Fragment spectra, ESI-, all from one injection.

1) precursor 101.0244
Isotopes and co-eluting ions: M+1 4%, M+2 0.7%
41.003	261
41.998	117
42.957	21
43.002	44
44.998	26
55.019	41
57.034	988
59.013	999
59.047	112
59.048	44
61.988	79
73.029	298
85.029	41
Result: The ion is C4H5O3-. RT 7.2 min. CE 35.
Assigned peaks: 41.003 = C2HO- (loss of C2H4O2); 55.019 = C3H3O- (loss of CH2O2); 57.034 = C3H5O- (loss of CO2); 59.013 = C2H3O2- (loss of C2H2O); 73.029 = C3H5O2- (loss of CO)

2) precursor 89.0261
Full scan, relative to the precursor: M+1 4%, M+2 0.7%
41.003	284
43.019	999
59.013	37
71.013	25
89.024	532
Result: The ion is C3H5O3-. RT 7.2 min. CE 35.
Assigned peaks: 41.003 = C2HO- (loss of CH4O2); 43.019 = C2H3O- (loss of CH2O2); 89.024 = C3H5O3- precursor

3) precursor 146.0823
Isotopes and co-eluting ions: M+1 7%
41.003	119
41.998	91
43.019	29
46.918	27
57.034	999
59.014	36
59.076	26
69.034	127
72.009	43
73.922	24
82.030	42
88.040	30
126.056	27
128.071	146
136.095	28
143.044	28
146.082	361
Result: Likely formula C6H13NO3 ([M-H]-, ion C6H12NO3-). RT 7.2 min. CE 35.
Assigned peaks: 41.003 = C2HO- (loss of C4H11NO2); 41.998 = CNO- (loss of C5H12O2); 57.034 = C3H5O- (loss of C3H7NO2); 69.034 = C4H5O- (loss of C2H7NO2); 72.009 = C2H2NO2- (loss of C4H10O); 82.030 = C4H4NO- (loss of C2H8O2); 128.071 = C6H10NO2- (loss of H2O); 146.082 = C6H12NO3- precursor
Possible structures for C6H13NO3 [M-H]- (probability): 4-hydroxy-leucine, CC(C)(O)CC(N)C(=O)O: 25%; 2-amino-4-hydroxyhexanoic acid, CCC(O)CC(N)C(=O)O: 6%; other: 69%

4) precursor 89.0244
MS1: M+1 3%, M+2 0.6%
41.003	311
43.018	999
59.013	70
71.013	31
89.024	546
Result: The ion is C3H5O3-. RT 7.2 min. CE 35.
Assigned peaks: 41.003 = C2HO- (loss of CH4O2); 43.018 = C2H3O- (loss of CH2O2); 59.013 = C2H3O2- (loss of CH2O); 89.024 = C3H5O3- precursor

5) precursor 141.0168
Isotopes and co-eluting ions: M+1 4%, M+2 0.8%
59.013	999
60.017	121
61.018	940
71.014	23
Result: Not annotated. RT 7.3 min. CE 35.

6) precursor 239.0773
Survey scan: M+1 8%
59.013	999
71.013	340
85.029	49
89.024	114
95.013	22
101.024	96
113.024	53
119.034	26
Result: The ion is C8H15O8-. RT 7.3 min. CE 35.
Assigned peaks: 59.013 = C2H3O2- (loss of C6H12O6); 71.013 = C3H3O2- (loss of C5H12O6); 85.029 = C4H5O2- (loss of C4H10O6); 89.024 = C3H5O3- (loss of C5H10O5); 101.024 = C4H5O3- (loss of C4H10O5); 113.024 = C5H5O3- (loss of C3H10O5)

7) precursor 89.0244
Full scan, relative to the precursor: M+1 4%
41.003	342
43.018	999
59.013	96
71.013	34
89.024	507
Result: The ion is C3H5O3-. RT 7.3 min. CE 35.
Assigned peaks: 41.003 = C2HO- (loss of CH4O2); 43.018 = C2H3O- (loss of CH2O2); 59.013 = C2H3O2- (loss of CH2O); 89.024 = C3H5O3- precursor

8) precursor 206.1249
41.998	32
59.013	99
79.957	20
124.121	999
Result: No annotation. RT 7.3 min. CE 35.

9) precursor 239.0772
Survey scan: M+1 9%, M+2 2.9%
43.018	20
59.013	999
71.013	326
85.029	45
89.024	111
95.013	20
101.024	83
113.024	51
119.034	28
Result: The ion is C8H15O8-. RT 7.4 min. CE 35.
Assigned peaks: 59.013 = C2H3O2- (loss of C6H12O6); 71.013 = C3H3O2- (loss of C5H12O6); 85.029 = C4H5O2- (loss of C4H10O6); 89.024 = C3H5O3- (loss of C5H10O5); 101.024 = C4H5O3- (loss of C4H10O5); 113.024 = C5H5O3- (loss of C3H10O5)

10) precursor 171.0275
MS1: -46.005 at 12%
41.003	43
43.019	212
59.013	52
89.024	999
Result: The ion is C5H8NaO5-. This ion alone may not settle the call. RT 7.4 min. CE 35.
Assigned peaks: 41.003 = C2HO- (loss of C3H7NaO4); 43.019 = C2H3O- (loss of C3H5NaO4); 59.013 = C2H3O2- (loss of C3H5NaO3); 89.024 = C3H5O3- (loss of C2H3NaO2)

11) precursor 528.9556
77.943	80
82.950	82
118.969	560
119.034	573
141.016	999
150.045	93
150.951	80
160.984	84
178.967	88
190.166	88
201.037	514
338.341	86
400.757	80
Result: No annotation. RT 7.4 min. CE 35.

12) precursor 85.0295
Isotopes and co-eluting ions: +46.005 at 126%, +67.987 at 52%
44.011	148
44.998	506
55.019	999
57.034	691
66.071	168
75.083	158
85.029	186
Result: Likely formula C4H6O2 ([M-H]-, ion C4H5O2-). RT 7.4 min. CE 35.
Assigned peaks: 44.998 = CHO2- (loss of C3H4); 55.019 = C3H3O- (loss of CH2O); 57.034 = C3H5O- (loss of CO); 85.029 = C4H5O2- precursor
Possible structures for C4H6O2 [M-H]- (probability): Methacrylic acid, C=C(C)C(=O)O: 12%; Crotonic acid, CC=CC(=O)O: 11%; 2-hydroxybut-2-enal, CC=C(O)C=O: 5%; other: 72%

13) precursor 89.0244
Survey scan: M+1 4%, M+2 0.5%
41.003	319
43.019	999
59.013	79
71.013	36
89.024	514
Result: The ion is C3H5O3-. RT 7.4 min. CE 35.
Assigned peaks: 41.003 = C2HO- (loss of CH4O2); 43.019 = C2H3O- (loss of CH2O2); 59.013 = C2H3O2- (loss of CH2O); 89.024 = C3H5O3- precursor

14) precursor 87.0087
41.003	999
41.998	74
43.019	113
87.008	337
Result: The ion is C3H3O3-. Possibly formed in the source. RT 7.4 min. CE 35.
Assigned peaks: 41.003 = C2HO- (loss of CH2O2); 43.019 = C2H3O- (loss of CO2); 87.008 = C3H3O3- precursor

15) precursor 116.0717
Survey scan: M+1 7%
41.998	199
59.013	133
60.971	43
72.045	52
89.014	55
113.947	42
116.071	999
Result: Likely formula C5H11NO2 ([M-H]-, ion C5H10NO2-). Class: Carboxylic acids and derivatives. RT 7.5 min. CE 35.
Assigned peaks: 41.998 = CNO- (loss of C4H10O); 59.013 = C2H3O2- (loss of C3H7N); 72.045 = C3H6NO- (loss of C2H4O); 116.071 = C5H10NO2- precursor

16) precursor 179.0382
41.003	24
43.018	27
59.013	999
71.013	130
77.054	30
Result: Likely formula C6H12O4S ([M-H]-, ion C6H11O4S-). Class: Organooxygen compounds. RT 7.5 min. CE 35.
Assigned peaks: 59.013 = C2H3O2- (loss of C4H8O2S); 71.013 = C3H3O2- (loss of C3H8O2S)

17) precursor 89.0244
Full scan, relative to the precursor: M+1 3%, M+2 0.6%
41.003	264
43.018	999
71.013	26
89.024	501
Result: The ion is C3H5O3-. RT 7.5 min. CE 35.
Assigned peaks: 41.003 = C2HO- (loss of CH4O2); 43.018 = C2H3O- (loss of CH2O2); 89.024 = C3H5O3- precursor

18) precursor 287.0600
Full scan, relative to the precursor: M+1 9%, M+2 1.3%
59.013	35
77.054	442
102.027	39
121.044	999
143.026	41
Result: Unassigned. RT 7.5 min. CE 35.

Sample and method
Sample origin: Homo sapiens
Acquired on: Thermo Orbitrap Fusion Lumos Tribrid
Treatment: CD19 CAR T cell therapy
Clinical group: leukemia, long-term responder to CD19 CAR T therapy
Method: HILIC negative
Time: day 28 after CAR T infusion
Material: bone marrow serum
This injection: outcome: Long-term responders
Data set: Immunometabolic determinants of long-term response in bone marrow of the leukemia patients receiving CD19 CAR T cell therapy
